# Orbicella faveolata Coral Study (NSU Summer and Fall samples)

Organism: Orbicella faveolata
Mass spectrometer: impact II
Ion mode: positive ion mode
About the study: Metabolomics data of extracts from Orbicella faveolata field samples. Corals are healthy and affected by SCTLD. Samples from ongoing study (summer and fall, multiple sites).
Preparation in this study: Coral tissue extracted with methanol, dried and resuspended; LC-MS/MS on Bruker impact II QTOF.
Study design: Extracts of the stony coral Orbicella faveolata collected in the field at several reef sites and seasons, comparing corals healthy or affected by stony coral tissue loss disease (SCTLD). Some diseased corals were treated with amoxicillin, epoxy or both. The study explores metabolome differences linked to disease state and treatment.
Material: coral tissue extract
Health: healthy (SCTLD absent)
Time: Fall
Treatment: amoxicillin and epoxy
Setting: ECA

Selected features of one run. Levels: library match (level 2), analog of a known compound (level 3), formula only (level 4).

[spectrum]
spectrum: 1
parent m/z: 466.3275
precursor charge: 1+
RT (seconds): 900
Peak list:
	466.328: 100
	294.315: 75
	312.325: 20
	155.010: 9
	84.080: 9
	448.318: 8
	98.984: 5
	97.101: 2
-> C23H49NO6P+; most likely C23H48NO6P as [M+H]+. No structure assigned. Likely class: Glycerophospholipids. (p = 0.95).
Annotated peaks: 84.080 = C5H10N+ | 98.984 = H4O4P+ | 155.010 = C3H8O5P+ | 294.315 = C20H40N+ | 312.325 = C20H42NO+ | 448.318 = C23H47NO5P+ (H2O lost) | 466.328 = C23H49NO6P+ (precursor)

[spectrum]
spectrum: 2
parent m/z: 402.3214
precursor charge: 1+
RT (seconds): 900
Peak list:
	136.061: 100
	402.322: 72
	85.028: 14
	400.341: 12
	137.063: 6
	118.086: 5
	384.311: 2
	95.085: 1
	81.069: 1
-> C23H40N5O+; most likely C23H39N5O as [M+H]+. No structure assigned. (p = 0.98).
Annotated peaks: 136.061 = C5H6N5+ | 402.322 = C23H40N5O+ (precursor)
Structure candidates for C23H39N5O [M+H]+, most likely first: CCCCCCCCCCCCCCCCCC(=O)Nc1ncnc2nc[nH]c12 (in silico) 0.20 | other 0.80

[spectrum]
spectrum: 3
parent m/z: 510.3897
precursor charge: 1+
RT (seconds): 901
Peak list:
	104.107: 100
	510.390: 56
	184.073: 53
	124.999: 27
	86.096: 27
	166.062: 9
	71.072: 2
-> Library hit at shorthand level: LPC O-18:0 | C26H56NO6P | [M+H]+. Branching and the place of the chain on the backbone are not determined. Class: ether lysophosphatidylcholine.
Annotated peaks: 86.096 = C5H12N+ | 104.107 = C5H14NO+ | 124.999 = C2H6O4P+ | 166.062 = C5H13NO3P+ | 510.390 = C26H57NO6P+ (precursor)

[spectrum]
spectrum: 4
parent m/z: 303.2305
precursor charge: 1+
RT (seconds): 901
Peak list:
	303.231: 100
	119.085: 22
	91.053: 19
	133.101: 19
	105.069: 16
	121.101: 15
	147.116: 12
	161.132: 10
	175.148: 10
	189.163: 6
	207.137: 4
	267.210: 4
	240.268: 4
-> Composition C20H31O2+; not identified further. (p = 1.00).
Annotated peaks: 91.053 = C7H7+ | 105.069 = C8H9+ | 119.085 = C9H11+ | 121.101 = C9H13+ | 133.101 = C10H13+ | 147.116 = C11H15+ | 161.132 = C12H17+ | 175.148 = C13H19+ | 189.163 = C14H21+ | 267.210 = C20H27+ (2 H2O lost) | 303.231 = C20H31O2+ (precursor)

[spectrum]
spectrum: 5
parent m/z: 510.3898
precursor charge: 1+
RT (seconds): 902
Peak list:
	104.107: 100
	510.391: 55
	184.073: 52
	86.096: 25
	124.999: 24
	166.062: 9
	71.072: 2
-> Lipid LPC O-18:0 (C26H56NO6P, [M+H]+), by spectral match. Class: ether lysophosphatidylcholine.
Annotated peaks: 86.096 = C5H12N+ | 104.107 = C5H14NO+ | 124.999 = C2H6O4P+ | 166.062 = C5H13NO3P+ | 510.391 = C26H57NO6P+ (precursor)

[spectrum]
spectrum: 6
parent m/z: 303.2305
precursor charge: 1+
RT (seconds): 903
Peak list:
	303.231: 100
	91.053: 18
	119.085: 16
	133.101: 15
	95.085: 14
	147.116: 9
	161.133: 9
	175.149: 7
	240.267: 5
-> Composition C20H31O2+; not identified further. (p = 1.00).
Annotated peaks: 91.053 = C7H7+ | 95.085 = C7H11+ | 119.085 = C9H11+ | 133.101 = C10H13+ | 147.116 = C11H15+ | 161.133 = C12H17+ | 303.231 = C20H31O2+ (precursor)

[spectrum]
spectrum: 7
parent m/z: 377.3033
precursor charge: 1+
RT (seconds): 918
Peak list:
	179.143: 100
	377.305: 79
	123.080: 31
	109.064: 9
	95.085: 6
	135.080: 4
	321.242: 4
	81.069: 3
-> Tentative composition C24H41O3+. (p = 0.84).
Annotated peaks: 95.085 = C7H11+ | 109.064 = C7H9O+ | 123.080 = C8H11O+ | 135.080 = C9H11O+ | 179.143 = C12H19O+ | 321.242 = C20H33O3+ (C4H8 lost) | 377.305 = C24H41O3+ (precursor)

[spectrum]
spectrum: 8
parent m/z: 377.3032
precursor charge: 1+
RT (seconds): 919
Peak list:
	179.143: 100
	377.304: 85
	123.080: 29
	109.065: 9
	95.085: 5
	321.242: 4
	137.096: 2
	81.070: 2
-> Tentative composition C24H41O3+. (p = 0.84).
Annotated peaks: 95.085 = C7H11+ | 109.065 = C7H9O+ | 123.080 = C8H11O+ | 179.143 = C12H19O+ | 377.304 = C24H41O3+ (precursor)

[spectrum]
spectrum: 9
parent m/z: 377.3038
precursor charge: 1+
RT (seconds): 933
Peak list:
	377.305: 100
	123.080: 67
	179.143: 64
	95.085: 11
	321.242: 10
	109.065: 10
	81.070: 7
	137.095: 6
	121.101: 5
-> Tentative composition C24H41O3+. (p = 0.84).
Annotated peaks: 81.070 = C6H9+ | 95.085 = C7H11+ | 109.065 = C7H9O+ | 121.101 = C9H13+ | 123.080 = C8H11O+ | 137.095 = C9H13O+ | 179.143 = C12H19O+ | 321.242 = C20H33O3+ (C4H8 lost) | 377.305 = C24H41O3+ (precursor)

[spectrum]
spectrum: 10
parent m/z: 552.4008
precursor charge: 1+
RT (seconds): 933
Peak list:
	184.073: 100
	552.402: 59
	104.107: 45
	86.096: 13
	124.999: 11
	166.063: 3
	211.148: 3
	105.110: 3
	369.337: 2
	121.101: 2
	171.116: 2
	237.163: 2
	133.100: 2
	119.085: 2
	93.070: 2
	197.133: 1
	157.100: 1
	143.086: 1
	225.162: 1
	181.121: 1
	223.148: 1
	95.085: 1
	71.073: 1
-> lysophosphatidylcholine; LPC 20:0; C28H58NO7P; [M+H]+.
Annotated peaks: 86.096 = C5H12N+ | 104.107 = C5H14NO+ | 124.999 = C2H6O4P+ | 552.402 = C28H59NO7P+ (precursor)

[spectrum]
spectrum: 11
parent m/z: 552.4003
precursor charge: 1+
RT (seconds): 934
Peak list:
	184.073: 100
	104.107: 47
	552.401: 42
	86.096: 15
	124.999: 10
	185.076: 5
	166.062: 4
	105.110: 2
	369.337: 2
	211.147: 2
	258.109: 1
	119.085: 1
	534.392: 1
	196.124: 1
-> LPC 20:0, C28H58NO7P, [M+H]+; lysophosphatidylcholine by its class-specific fragments.
Annotated peaks: 86.096 = C5H12N+ | 104.107 = C5H14NO+ | 124.999 = C2H6O4P+ | 552.401 = C28H59NO7P+ (precursor)

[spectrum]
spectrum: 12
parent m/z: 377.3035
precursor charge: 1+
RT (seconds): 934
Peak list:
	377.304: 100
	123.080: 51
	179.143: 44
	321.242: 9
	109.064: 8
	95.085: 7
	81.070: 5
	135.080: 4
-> Tentative composition C24H41O3+. (p = 0.84).
Annotated peaks: 81.070 = C6H9+ | 95.085 = C7H11+ | 109.064 = C7H9O+ | 123.080 = C8H11O+ | 135.080 = C9H11O+ | 179.143 = C12H19O+ | 321.242 = C20H33O3+ (C4H8 lost) | 377.304 = C24H41O3+ (precursor)

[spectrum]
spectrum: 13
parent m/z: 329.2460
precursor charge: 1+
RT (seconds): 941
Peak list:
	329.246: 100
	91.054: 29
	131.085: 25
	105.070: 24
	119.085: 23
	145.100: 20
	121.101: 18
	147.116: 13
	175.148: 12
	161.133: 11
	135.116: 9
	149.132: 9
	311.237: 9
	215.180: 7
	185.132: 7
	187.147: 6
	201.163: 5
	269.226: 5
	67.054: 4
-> Composition C22H33O2+; not identified further. (p = 1.00).
Annotated peaks: 67.054 = C5H7+ | 91.054 = C7H7+ | 105.070 = C8H9+ | 119.085 = C9H11+ | 121.101 = C9H13+ | 131.085 = C10H11+ | 135.116 = C10H15+ | 145.100 = C11H13+ | 147.116 = C11H15+ | 149.132 = C11H17+ | 161.133 = C12H17+ | 175.148 = C13H19+ | 185.132 = C14H17+ | 187.147 = C14H19+ | 201.163 = C15H21+ | 215.180 = C16H23+ | 269.226 = C20H29+ (C2H4O2 lost) | 311.237 = C22H31O+ (H2O lost) | 329.246 = C22H33O2+ (precursor)

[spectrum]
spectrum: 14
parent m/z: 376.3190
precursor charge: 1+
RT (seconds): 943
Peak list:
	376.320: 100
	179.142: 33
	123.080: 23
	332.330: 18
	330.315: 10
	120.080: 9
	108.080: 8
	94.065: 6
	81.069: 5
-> Composition C24H42NO2+; not identified further. (p = 0.95).
Annotated peaks: 81.069 = C6H9+ | 94.065 = C6H8N+ | 108.080 = C7H10N+ | 120.080 = C8H10N+ | 123.080 = C8H11O+ | 179.142 = C12H19O+ | 330.315 = C23H40N+ (CH2O2 lost) | 332.330 = C23H42N+ (CO2 lost) | 376.320 = C24H42NO2+ (precursor)
Structure candidates for C24H41NO2 [M+H]+, most likely first: 4-(heptadecylamino)benzoic acid, CCCCCCCCCCCCCCCCCNc1ccc(C(=O)O)cc1 0.24 | 2-(4-aminophenyl)octadecanoic acid, CCCCCCCCCCCCCCCCC(C(=O)O)c1ccc(N)cc1 0.08 | 2-[4-(hexadecylamino)phenyl]acetic acid, CCCCCCCCCCCCCCCCNc1ccc(CC(=O)O)cc1 0.07 | 4-(15-methylhexadecylamino)benzoic acid, CC(C)CCCCCCCCCCCCCCNc1ccc(C(=O)O)cc1 0.06 | other 0.55

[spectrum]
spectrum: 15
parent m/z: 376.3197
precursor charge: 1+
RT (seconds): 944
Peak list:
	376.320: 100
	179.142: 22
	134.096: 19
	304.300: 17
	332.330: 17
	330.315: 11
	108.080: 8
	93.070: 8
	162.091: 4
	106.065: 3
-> Composition C24H42NO2+; not identified further. (p = 0.98).
Annotated peaks: 93.070 = C7H9+ | 106.065 = C7H8N+ | 108.080 = C7H10N+ | 134.096 = C9H12N+ | 162.091 = C10H12NO+ | 179.142 = C12H19O+ | 304.300 = C21H38N+ (C3H4O2 lost) | 330.315 = C23H40N+ (CH2O2 lost) | 332.330 = C23H42N+ (CO2 lost) | 376.320 = C24H42NO2+ (precursor)

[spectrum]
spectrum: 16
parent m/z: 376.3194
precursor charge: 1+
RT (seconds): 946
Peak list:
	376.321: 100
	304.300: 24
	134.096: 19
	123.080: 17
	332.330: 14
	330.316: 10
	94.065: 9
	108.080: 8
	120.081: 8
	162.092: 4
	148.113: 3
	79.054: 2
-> Composition C24H42NO2+; not identified further. (p = 0.98).
Annotated peaks: 79.054 = C6H7+ | 94.065 = C6H8N+ | 108.080 = C7H10N+ | 120.081 = C8H10N+ | 123.080 = C8H11O+ | 134.096 = C9H12N+ | 304.300 = C21H38N+ (C3H4O2 lost) | 330.316 = C23H40N+ (CH2O2 lost) | 332.330 = C23H42N+ (CO2 lost) | 376.321 = C24H42NO2+ (precursor)

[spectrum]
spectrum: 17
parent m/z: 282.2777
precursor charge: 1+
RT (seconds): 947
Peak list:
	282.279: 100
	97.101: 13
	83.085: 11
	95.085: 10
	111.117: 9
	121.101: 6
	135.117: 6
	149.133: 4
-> Composition C18H36NO+; not identified further. Likely class: Fatty Acyls. (p = 1.00).
Annotated peaks: 83.085 = C6H11+ | 95.085 = C7H11+ | 97.101 = C7H13+ | 111.117 = C8H15+ | 121.101 = C9H13+ | 135.117 = C10H15+ | 149.133 = C11H17+ | 282.279 = C18H36NO+ (precursor)

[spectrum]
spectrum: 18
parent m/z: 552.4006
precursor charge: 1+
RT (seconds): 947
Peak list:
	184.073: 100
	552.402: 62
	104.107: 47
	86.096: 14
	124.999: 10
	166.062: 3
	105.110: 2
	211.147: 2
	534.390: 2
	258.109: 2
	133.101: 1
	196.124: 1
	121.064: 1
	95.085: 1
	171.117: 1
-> Level 3: LPC 20:0 | C28H58NO7P | [M+H]+.
Annotated peaks: 86.096 = C5H12N+ | 104.107 = C5H14NO+ | 124.999 = C2H6O4P+ | 552.402 = C28H59NO7P+ (precursor)
